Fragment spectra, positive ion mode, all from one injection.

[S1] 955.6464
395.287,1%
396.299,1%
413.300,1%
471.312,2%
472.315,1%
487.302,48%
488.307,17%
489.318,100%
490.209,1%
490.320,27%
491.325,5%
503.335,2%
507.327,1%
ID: Composition C54H92NaO12+; not identified further. Class: Steroids and steroid derivatives. Confidence 1.00. It comes off at 302 s.

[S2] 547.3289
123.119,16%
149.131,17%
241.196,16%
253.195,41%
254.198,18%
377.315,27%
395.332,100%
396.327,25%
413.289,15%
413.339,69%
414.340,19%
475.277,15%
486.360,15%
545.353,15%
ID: C28H51O8S+; most likely C28H50O8S as [M+H]+. No structure assigned. Class: Steroids and steroid derivatives. Confidence 0.92. It comes off at 309 s.
Annotated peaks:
- m/z 149.131 C11H17+
- m/z 241.196 C18H25+
- m/z 253.195 C19H25+
- m/z 395.332 C25H47OS+

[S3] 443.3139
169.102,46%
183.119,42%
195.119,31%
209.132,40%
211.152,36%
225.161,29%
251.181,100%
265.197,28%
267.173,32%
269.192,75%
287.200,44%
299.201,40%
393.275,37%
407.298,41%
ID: Composition C28H43O4+; not identified further. Confidence 0.97. It comes off at 319 s.
Annotated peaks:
- m/z 169.102 C13H13+
- m/z 209.132 C16H17+
- m/z 251.181 C19H23+
- m/z 265.197 C20H25+
- m/z 267.173 C19H23O+
- m/z 269.192 C19H25O+
- m/z 287.200 C19H27O2+
- m/z 299.201 C20H27O2+
- m/z 393.275 C27H37O2+ loss of CH6O2
- m/z 407.298 C28H39O2+ loss of 2 H2O

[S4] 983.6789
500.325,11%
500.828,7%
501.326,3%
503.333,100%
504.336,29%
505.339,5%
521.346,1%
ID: Composition C56H96NaO12+; not identified further. Class: Steroids and steroid derivatives. Confidence 0.97. It comes off at 335 s.

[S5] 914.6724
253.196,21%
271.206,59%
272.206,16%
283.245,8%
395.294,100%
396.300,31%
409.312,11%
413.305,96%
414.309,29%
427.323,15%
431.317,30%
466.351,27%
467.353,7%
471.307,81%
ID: C54H92NO10+; most likely C27H44O5 as [2M+NH4]+. No structure assigned. Class: Steroids and steroid derivatives. Another ion of the same compound would help confirm this. Confidence 0.91. It comes off at 343 s.
Annotated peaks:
- m/z 253.196 C19H25+
- m/z 271.206 C19H27O+
- m/z 395.294 C27H39O2+
- m/z 413.305 C27H41O3+
- m/z 431.317 C27H43O4+
- m/z 466.351 C27H48NO5+

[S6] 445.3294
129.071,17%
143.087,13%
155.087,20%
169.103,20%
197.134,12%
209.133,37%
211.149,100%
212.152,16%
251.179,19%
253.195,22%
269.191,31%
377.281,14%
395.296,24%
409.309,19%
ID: Composition C28H45O4+; not identified further. Class: Steroids and steroid derivatives. Confidence 0.92. It comes off at 352 s.
Annotated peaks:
- m/z 129.071 C10H9+
- m/z 197.134 C15H17+
- m/z 209.133 C16H17+
- m/z 211.149 C16H19+
- m/z 253.195 C19H25+
- m/z 269.191 C19H25O+
- m/z 377.281 C27H37O+ loss of CH8O3
- m/z 395.296 C27H39O2+ loss of CH6O2
- m/z 409.309 C28H41O2+ loss of 2 H2O

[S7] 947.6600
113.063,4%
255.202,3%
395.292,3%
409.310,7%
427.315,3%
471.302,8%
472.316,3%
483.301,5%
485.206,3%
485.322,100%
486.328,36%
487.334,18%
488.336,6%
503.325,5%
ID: Composition C56H92NaO10+; not identified further. Class: Steroids and steroid derivatives. Confidence 1.00. It comes off at 355 s.

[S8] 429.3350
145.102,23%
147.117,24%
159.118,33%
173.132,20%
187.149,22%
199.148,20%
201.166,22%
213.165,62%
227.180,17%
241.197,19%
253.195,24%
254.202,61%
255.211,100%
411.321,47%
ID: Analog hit: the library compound | CC(CCC(=O)O)C1C(O)CC2C3C(O)CC4CC(O)CCC4(C)C3CCC21C | [M+H-2H2O]+ | delta +56.0626 | +C4H8. That gives C28H45O3+. The link is tentative. It comes off at 370 s.
Annotated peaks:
- m/z 145.102 C11H13+
- m/z 147.117 C11H15+
- m/z 159.118 C12H15+
- m/z 173.132 C13H17+
- m/z 187.149 C14H19+
- m/z 199.148 C15H19+
- m/z 213.165 C16H21+
- m/z 227.180 C17H23+
- m/z 241.197 C18H25+
- m/z 253.195 C19H25+
- m/z 255.211 C19H27+
- m/z 411.321 C28H43O2+ loss of H2O

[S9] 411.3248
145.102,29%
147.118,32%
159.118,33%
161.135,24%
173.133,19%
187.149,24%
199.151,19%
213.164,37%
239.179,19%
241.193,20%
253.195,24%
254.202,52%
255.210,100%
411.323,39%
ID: Composition C28H43O2+; not identified further. Class: Steroids and steroid derivatives. Confidence 0.92. It comes off at 371 s.
Annotated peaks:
- m/z 145.102 C11H13+
- m/z 173.133 C13H17+
- m/z 187.149 C14H19+
- m/z 213.164 C16H21+
- m/z 239.179 C18H23+
- m/z 241.193 C18H25+
- m/z 253.195 C19H25+
- m/z 255.210 C19H27+
- m/z 411.323 C28H43O2+ (precursor)

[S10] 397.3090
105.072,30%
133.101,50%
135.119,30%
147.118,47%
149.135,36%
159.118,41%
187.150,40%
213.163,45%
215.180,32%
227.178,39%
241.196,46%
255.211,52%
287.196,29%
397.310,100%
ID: Composition C27H41O2+; not identified further. Class: Steroids and steroid derivatives. Confidence 0.99. It comes off at 387 s.
Annotated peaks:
- m/z 133.101 C10H13+
- m/z 147.118 C11H15+
- m/z 159.118 C12H15+
- m/z 213.163 C16H21+
- m/z 215.180 C16H23+
- m/z 227.178 C17H23+
- m/z 241.196 C18H25+
- m/z 255.211 C19H27+
- m/z 397.310 C27H41O2+ (precursor)

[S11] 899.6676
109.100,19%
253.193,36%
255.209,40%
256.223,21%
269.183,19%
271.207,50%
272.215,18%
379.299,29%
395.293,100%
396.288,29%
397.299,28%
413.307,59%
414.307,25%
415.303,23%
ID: Unknown. It comes off at 426 s.

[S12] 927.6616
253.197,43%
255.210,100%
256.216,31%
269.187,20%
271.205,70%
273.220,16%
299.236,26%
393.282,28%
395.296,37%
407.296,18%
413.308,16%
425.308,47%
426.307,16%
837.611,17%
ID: Unassigned. It comes off at 429 s.

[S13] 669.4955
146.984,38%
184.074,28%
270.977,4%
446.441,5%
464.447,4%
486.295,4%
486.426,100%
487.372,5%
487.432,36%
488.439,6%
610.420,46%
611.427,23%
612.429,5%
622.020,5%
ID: C35H71N2NaO6P+; most likely C35H71N2O6P as [M+Na]+. No structure assigned. Class: Sphingolipids. Confidence 0.95. It comes off at 442 s.
Annotated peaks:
- m/z 146.984 C4H4O4P+
- m/z 486.295 C23H46NNaO6P+
- m/z 610.420 C32H62NNaO6P+ loss of C3H9N

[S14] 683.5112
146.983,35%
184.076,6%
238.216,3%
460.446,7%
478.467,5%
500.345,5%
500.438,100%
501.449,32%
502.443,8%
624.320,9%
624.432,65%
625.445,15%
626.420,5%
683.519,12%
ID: C36H73N2NaO6P+; most likely C36H73N2O6P as [M+Na]+. No structure assigned. Confidence 0.95. It comes off at 457 s.
Annotated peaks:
- m/z 184.076 C12H10NO+
- m/z 460.446 C29H59NNaO+
- m/z 624.432 C33H64NNaO6P+ loss of C3H9N

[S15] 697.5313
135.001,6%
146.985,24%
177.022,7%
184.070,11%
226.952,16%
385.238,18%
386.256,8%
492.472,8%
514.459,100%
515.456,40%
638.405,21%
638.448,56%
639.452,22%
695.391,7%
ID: [M+Na]+ of SM 32:1;O2, C37H75N2O6P. Confidence 0.90. It comes off at 472 s.
Annotated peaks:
- m/z 146.985 C4H4O4P+
- m/z 638.448 C34H66NNaO6P+ loss of C3H9N

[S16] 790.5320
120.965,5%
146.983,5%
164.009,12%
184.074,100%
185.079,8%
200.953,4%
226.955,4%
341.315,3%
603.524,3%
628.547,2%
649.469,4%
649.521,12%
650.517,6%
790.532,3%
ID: Ion formula probably C45H77NO8P+. It comes off at 518 s.
Annotated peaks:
- m/z 146.983 C4H4O4P+
- m/z 164.009 C4H7NO4P+
- m/z 649.521 C43H69O4+
- m/z 790.532 C45H77NO8P+ (precursor)

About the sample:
Source given for the study: animalia
Instrument: maXis
Preparation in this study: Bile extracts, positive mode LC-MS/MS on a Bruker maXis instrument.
Material: bile
Method: positive mode LC-MS/MS, maXis
Dataset: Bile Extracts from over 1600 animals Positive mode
